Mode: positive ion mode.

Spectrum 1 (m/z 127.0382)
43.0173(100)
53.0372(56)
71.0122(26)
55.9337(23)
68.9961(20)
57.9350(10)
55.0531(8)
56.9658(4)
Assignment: Ion formula C6H7O3+; adduct and structure open. Class: Pyrans. tR 49 s.
Peak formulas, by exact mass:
- 43.0173: C2H3O+ loss of C4H4O2
- 53.0372: C4H5+ loss of C2H2O3
- 55.0531: C4H7+ loss of C2O3
- 68.9961: C3HO2+ loss of C3H6O
- 71.0122: C3H3O2+ loss of C3H4O

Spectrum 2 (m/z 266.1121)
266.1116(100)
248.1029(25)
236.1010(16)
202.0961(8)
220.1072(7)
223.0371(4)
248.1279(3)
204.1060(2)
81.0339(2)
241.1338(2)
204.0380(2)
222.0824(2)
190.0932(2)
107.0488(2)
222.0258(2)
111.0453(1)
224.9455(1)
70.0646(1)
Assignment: Ion C12H16N3O4+, likely [M+H]+ of C12H15N3O4; structure open. tR 50 s.
Peak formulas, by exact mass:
- 70.0646: C4H8N+
- 81.0339: C5H5O+
- 107.0488: C7H7O+
- 111.0453: C6H7O2+
- 202.0961: C11H12N3O+ loss of CH2O2 + H2O
- 204.0380: C9H6N3O3+ loss of C3H10O
- 220.1072: C11H14N3O2+ loss of CH2O2
- 236.1010: C11H14N3O3+ loss of CH2O
- 248.1029: C12H14N3O3+ loss of H2O
- 266.1116: C12H16N3O4+ (precursor)

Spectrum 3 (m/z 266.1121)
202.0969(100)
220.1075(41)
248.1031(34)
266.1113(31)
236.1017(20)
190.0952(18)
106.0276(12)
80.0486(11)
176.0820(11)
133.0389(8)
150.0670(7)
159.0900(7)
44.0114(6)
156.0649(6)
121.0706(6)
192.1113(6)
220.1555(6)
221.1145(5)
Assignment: Ion C12H16N3O4+, likely [M+H]+ of C12H15N3O4; structure open. Class: Carboxylic acids and derivatives. tR 50 s.
Peak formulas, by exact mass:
- 44.0114: CH2NO+
- 80.0486: C5H6N+
- 106.0276: C6H4NO+
- 133.0389: C7H5N2O+
- 156.0649: C7H10NO3+
- 159.0900: C10H11N2+
- 176.0820: C9H10N3O+ loss of C3H6O3
- 190.0952: C10H12N3O+ loss of C2H4O3
- 192.1113: C10H14N3O+ loss of C2H2O3
- 202.0969: C11H12N3O+ loss of CH2O2 + H2O
- 220.1075: C11H14N3O2+ loss of CH2O2
- 236.1017: C11H14N3O3+ loss of CH2O
- 248.1031: C12H14N3O3+ loss of H2O
- 266.1113: C12H16N3O4+ (precursor)

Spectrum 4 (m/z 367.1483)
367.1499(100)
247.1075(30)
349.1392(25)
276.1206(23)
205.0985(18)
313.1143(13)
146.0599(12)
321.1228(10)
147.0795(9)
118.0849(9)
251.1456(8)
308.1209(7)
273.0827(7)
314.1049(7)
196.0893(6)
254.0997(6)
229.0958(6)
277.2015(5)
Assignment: C17H23N2O7+ fits the precursor and fragments; [M+H]+ of C17H22N2O7. Structure not assigned. tR 51 s.
Peak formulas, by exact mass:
- 118.0849: C5H12NO2+
- 146.0599: C9H8NO+
- 147.0795: C10H11O+
- 205.0985: C11H13N2O2+
- 229.0958: C13H13N2O2+
- 247.1075: C13H15N2O3+
- 254.0997: C12H16NO5+
- 276.1206: C15H18NO4+ loss of C2H5NO3
- 314.1049: C17H16NO5+ loss of 2 H2O + NH3
- 349.1392: C17H21N2O6+ loss of H2O
- 367.1499: C17H23N2O7+ (precursor)

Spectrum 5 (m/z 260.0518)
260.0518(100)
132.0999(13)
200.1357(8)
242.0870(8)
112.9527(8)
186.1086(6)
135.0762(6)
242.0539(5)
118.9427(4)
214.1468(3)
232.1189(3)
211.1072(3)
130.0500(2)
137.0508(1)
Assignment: No annotation. tR 53 s.

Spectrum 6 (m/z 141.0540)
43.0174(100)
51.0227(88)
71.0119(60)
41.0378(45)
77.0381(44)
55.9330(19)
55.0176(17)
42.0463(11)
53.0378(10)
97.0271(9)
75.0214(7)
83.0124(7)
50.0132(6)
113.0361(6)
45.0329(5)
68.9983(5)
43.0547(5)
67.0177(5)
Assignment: Ion C7H9O3+, likely [M+H]+ of C7H8O3; structure open. tR 54 s.
Structure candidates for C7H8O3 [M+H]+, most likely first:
- Ethyl maltol, CCc1occc(=O)c1O: 0.46
- 2-methyl-2,3-dihydrofuro[2,3-b][1,4]dioxine, CC1COc2occc2O1: 0.06
- COc1occc(=O)c1C (in silico): 0.03
- none of these: 0.45
Peak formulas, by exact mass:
- 41.0378: C3H5+
- 43.0174: C2H3O+ loss of C5H6O2
- 43.0547: C3H7+ loss of C4H2O3
- 45.0329: C2H5O+ loss of C5H4O2
- 51.0227: C4H3+ loss of C3H6O3
- 53.0378: C4H5+ loss of C3H4O3
- 55.0176: C3H3O+ loss of C4H6O2
- 67.0177: C4H3O+ loss of C3H6O2
- 68.9983: C3HO2+ loss of C4H8O
- 71.0119: C3H3O2+ loss of C4H6O
- 77.0381: C6H5+ loss of CH2O2 + H2O
- 83.0124: C4H3O2+ loss of C3H6O
- 97.0271: C5H5O2+ loss of C2H4O

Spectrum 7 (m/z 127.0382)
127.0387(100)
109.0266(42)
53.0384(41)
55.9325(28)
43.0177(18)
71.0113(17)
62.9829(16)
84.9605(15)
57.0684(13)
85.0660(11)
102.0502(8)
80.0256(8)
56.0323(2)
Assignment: Ion formula C6H7O3+; adduct and structure open. tR 56 s.
Peak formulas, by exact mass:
- 43.0177: C2H3O+ loss of C4H4O2
- 53.0384: C4H5+ loss of C2H2O3
- 71.0113: C3H3O2+ loss of C3H4O
- 109.0266: C6H5O2+ loss of H2O
- 127.0387: C6H7O3+ (precursor)

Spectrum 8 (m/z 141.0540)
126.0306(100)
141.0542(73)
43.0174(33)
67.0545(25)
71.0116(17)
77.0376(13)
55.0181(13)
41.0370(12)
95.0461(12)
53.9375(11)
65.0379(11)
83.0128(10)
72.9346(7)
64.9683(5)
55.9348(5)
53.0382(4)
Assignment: Ion formula C7H9O3+; adduct and structure open. tR 56 s.
Peak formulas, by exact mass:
- 41.0370: C3H5+
- 43.0174: C2H3O+ loss of C5H6O2
- 53.0382: C4H5+ loss of C3H4O3
- 55.0181: C3H3O+ loss of C4H6O2
- 65.0379: C5H5+ loss of C2H4O3
- 67.0545: C5H7+ loss of C2H2O3
- 71.0116: C3H3O2+ loss of C4H6O
- 77.0376: C6H5+ loss of CH2O2 + H2O
- 83.0128: C4H3O2+ loss of C3H6O
- 141.0542: C7H9O3+ (precursor)

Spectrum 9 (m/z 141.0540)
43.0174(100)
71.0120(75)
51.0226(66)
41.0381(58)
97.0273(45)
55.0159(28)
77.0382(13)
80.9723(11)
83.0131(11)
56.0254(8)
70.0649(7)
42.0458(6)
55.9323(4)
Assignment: Ion formula C7H9O3+; adduct and structure open. tR 56 s.
Peak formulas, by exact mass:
- 41.0381: C3H5+
- 43.0174: C2H3O+ loss of C5H6O2
- 51.0226: C4H3+ loss of C3H6O3
- 55.0159: C3H3O+ loss of C4H6O2
- 71.0120: C3H3O2+ loss of C4H6O
- 77.0382: C6H5+ loss of CH2O2 + H2O
- 83.0131: C4H3O2+ loss of C3H6O
- 97.0273: C5H5O2+ loss of C2H4O

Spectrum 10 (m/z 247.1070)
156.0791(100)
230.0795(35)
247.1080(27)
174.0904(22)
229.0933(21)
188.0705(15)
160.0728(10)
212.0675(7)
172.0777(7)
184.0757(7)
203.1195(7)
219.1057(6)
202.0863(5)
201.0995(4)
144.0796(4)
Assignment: Ion C13H15N2O3+, likely [M+H]+ of C13H14N2O3; structure open. tR 57 s.
Structure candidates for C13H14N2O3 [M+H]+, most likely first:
- O=C(O)C1Cc2c([nH]c3ccccc23)C(CO)N1: 0.43
- 2-amino-5-(1H-indol-3-yl)-4-oxopentanoic acid, NC(CC(=O)Cc1c[nH]c2ccccc12)C(=O)O: 0.04
- none of these: 0.53
Peak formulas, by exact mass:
- 144.0796: C10H10N+
- 156.0791: C11H10N+ loss of C2H5NO3
- 174.0904: C11H12NO+ loss of C2H3NO2
- 184.0757: C12H10NO+ loss of CH5NO2
- 188.0705: C11H10NO2+ loss of C2H5NO
- 201.0995: C12H13N2O+ loss of CH2O2
- 202.0863: C12H12NO2+ loss of CH3NO
- 203.1195: C12H15N2O+ loss of CO2
- 212.0675: C13H10NO2+ loss of H2O + NH3
- 230.0795: C13H12NO3+ loss of NH3
- 247.1080: C13H15N2O3+ (precursor)

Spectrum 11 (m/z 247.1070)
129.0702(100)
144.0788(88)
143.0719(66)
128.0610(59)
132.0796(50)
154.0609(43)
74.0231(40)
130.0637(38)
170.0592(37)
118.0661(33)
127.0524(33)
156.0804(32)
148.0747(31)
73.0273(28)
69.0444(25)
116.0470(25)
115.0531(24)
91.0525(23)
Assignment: Ion C13H15N2O3+, likely [M+H]+ of C13H14N2O3; structure open. tR 57 s.
Structure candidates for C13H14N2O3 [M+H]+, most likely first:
- O=C(O)C1Cc2c([nH]c3ccccc23)C(CO)N1: 0.44
- 3-(3-acetylindol-3-yl)-2-aminopropanoic acid, CC(=O)C1(CC(N)C(=O)O)C=Nc2ccccc21: 0.10
- 3-[amino(1H-indol-3-yl)methyl]oxetane-3-carboxylic acid, NC(c1c[nH]c2ccccc12)C1(C(=O)O)COC1: 0.03
- 2-amino-2-[3-(1H-indol-3-yl)oxetan-3-yl]acetic acid, NC(C(=O)O)C1(c2c[nH]c3ccccc23)COC1: 0.03
- 3-amino-5-(hydroxymethyl)-4-(1H-indol-3-yl)oxolan-2-one, NC1C(=O)OC(CO)C1c1c[nH]c2ccccc12: 0.03
- none of these: 0.37
Peak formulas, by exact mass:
- 69.0444: C3H5N2+
- 73.0273: C3H5O2+
- 74.0231: C2H4NO2+
- 91.0525: C7H7+
- 115.0531: C9H7+
- 118.0661: C8H8N+
- 127.0524: C10H7+
- 129.0702: C10H9+
- 130.0637: C9H8N+
- 132.0796: C9H10N+
- 144.0788: C10H10N+
- 148.0747: C9H10NO+ loss of C4H5NO2
- 156.0804: C11H10N+ loss of C2H5NO3
- 170.0592: C11H8NO+ loss of C2H7NO2

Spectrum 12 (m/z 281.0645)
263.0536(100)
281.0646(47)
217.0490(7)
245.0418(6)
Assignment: Ion C13H13O7+, likely [M+H]+ of C13H12O7; structure open. tR 57 s.
Peak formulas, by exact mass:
- 217.0490: C12H9O4+ loss of CH2O2 + H2O
- 245.0418: C13H9O5+ loss of 2 H2O
- 263.0536: C13H11O6+ loss of H2O
- 281.0646: C13H13O7+ (precursor)

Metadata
Organism or sample type: Penicillium atrosanguineum
MS platform: 6545 Q-TOF LC/MS
Time: 11 days
Genotype: wild type
Medium: MEA-OX
Strain: 34669
Extract: methanol 1:1
Dataset: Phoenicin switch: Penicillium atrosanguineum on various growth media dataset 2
